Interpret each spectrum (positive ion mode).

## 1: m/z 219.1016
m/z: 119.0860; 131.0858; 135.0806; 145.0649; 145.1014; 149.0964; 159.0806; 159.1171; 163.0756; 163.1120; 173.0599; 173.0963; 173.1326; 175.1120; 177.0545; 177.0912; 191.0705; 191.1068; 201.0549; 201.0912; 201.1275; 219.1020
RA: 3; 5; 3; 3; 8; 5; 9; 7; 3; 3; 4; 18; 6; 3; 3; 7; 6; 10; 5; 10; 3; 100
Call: The ion is C13H15O3+. Retention time: 6.8 min.
Peak formulas, by exact mass: 119.0860 = C9H11+ loss of C4H4O3; 131.0858 = C10H11+ loss of C3H4O3; 135.0806 = C9H11O+ loss of C4H4O2; 145.0649 = C10H9O+ loss of C3H6O2; 145.1014 = C11H13+ loss of C2H2O3; 149.0964 = C10H13O+ loss of C3H2O2; 159.0806 = C11H11O+ loss of C2H4O2; 163.0756 = C10H11O2+ loss of C3H4O; 163.1120 = C11H15O+ loss of C2O2; 173.0599 = C11H9O2+ loss of C2H6O; 173.0963 = C12H13O+ loss of CH2O2; 175.1120 = C12H15O+ loss of CO2; 177.0545 = C10H9O3+ loss of C3H6; 177.0912 = C11H13O2+ loss of C2H2O; 191.0705 = C11H11O3+ loss of C2H4; 191.1068 = C12H15O2+ loss of CO; 201.0912 = C13H13O2+ loss of H2O; 219.1020 = C13H15O3+ (precursor)

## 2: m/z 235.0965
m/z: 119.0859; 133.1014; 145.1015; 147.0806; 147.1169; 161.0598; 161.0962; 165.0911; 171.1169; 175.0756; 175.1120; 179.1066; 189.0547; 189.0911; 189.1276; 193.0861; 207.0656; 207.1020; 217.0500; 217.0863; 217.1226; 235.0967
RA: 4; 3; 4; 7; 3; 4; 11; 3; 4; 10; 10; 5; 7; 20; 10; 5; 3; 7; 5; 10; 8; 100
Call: The ion is C13H15O4+. Retention time: 6.8 min.
Peak formulas, by exact mass: 119.0859 = C9H11+ loss of C4H4O4; 133.1014 = C10H13+ loss of C3H2O4; 145.1015 = C11H13+ loss of C2H2O4; 147.0806 = C10H11O+ loss of C3H4O3; 147.1169 = C11H15+ loss of C2O4; 161.0598 = C10H9O2+ loss of C3H6O2; 161.0962 = C11H13O+ loss of C2H2O3; 165.0911 = C10H13O2+ loss of C3H2O2; 175.0756 = C11H11O2+ loss of C2H4O2; 179.1066 = C11H15O2+ loss of C2O2; 189.0547 = C11H9O3+ loss of C2H6O; 189.0911 = C12H13O2+ loss of CH2O2; 193.0861 = C11H13O3+ loss of C2H2O; 207.0656 = C11H11O4+ loss of C2H4; 207.1020 = C12H15O3+ loss of CO; 217.0863 = C13H13O3+ loss of H2O; 235.0967 = C13H15O4+ (precursor)

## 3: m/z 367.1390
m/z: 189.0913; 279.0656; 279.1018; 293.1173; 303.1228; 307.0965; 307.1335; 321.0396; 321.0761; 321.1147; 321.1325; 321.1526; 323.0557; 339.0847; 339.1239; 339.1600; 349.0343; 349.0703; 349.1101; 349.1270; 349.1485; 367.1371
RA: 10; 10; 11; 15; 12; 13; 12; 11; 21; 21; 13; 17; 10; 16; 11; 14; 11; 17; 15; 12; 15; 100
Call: Unassigned. Retention time: 6.8 min.

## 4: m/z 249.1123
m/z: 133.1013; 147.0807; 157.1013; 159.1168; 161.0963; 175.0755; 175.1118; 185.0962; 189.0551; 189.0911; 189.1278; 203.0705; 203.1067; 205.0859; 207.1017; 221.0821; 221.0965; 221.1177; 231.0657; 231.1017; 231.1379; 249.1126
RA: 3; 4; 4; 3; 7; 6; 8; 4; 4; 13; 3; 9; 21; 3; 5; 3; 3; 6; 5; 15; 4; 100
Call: The ion is C14H17O4+. Retention time: 6.8 min.
Peak formulas, by exact mass: 133.1013 = C10H13+ loss of C4H4O4; 147.0807 = C10H11O+ loss of C4H6O3; 157.1013 = C12H13+ loss of C2H4O4; 159.1168 = C12H15+ loss of C2H2O4; 161.0963 = C11H13O+ loss of C3H4O3; 175.0755 = C11H11O2+ loss of C3H6O2; 175.1118 = C12H15O+ loss of C2H2O3; 185.0962 = C13H13O+ loss of CH2O2 + H2O; 189.0551 = C11H9O3+ loss of C3H8O; 189.0911 = C12H13O2+ loss of C2H4O2; 203.0705 = C12H11O3+ loss of C2H6O; 203.1067 = C13H15O2+ loss of CH2O2; 205.0859 = C12H13O3+ loss of C2H4O; 207.1017 = C12H15O3+ loss of C2H2O; 221.0821 = C12H13O4+ loss of C2H4; 221.1177 = C13H17O3+ loss of CO; 231.1017 = C14H15O3+ loss of H2O; 249.1126 = C14H17O4+ (precursor)

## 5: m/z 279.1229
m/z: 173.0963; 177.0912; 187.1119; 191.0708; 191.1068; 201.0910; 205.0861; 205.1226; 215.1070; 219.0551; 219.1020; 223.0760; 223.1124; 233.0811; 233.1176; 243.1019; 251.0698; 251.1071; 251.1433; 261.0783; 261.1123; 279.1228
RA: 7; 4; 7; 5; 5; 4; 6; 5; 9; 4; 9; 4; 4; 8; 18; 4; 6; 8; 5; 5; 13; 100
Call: The ion is C15H19O5+. Retention time: 6.8 min.
Peak formulas, by exact mass: 173.0963 = C12H13O+ loss of C3H6O4; 177.0912 = C11H13O2+ loss of C4H6O3; 187.1119 = C13H15O+ loss of C2H4O4; 191.0708 = C11H11O3+ loss of C4H8O2; 191.1068 = C12H15O2+ loss of C3H4O3; 201.0910 = C13H13O2+ loss of C2H6O3; 205.0861 = C12H13O3+ loss of C3H6O2; 205.1226 = C13H17O2+ loss of C2H2O3; 215.1070 = C14H15O2+ loss of CH2O2 + H2O; 219.1020 = C13H15O3+ loss of C2H4O2; 233.0811 = C13H13O4+ loss of C2H6O; 233.1176 = C14H17O3+ loss of CH2O2; 243.1019 = C15H15O3+ loss of 2 H2O; 261.1123 = C15H17O4+ loss of H2O; 279.1228 = C15H19O5+ (precursor)

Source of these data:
MS platform: Orbitrap QExactive HF
Preparation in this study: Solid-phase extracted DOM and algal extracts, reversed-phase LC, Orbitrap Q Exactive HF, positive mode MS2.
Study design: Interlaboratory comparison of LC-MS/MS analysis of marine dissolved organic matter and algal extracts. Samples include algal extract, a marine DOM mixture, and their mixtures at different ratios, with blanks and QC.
Material: Suwannee River NOM reference standard
Run type: standard
Data set: DOM Interlab-LCMS 2021 - lab15
Accession: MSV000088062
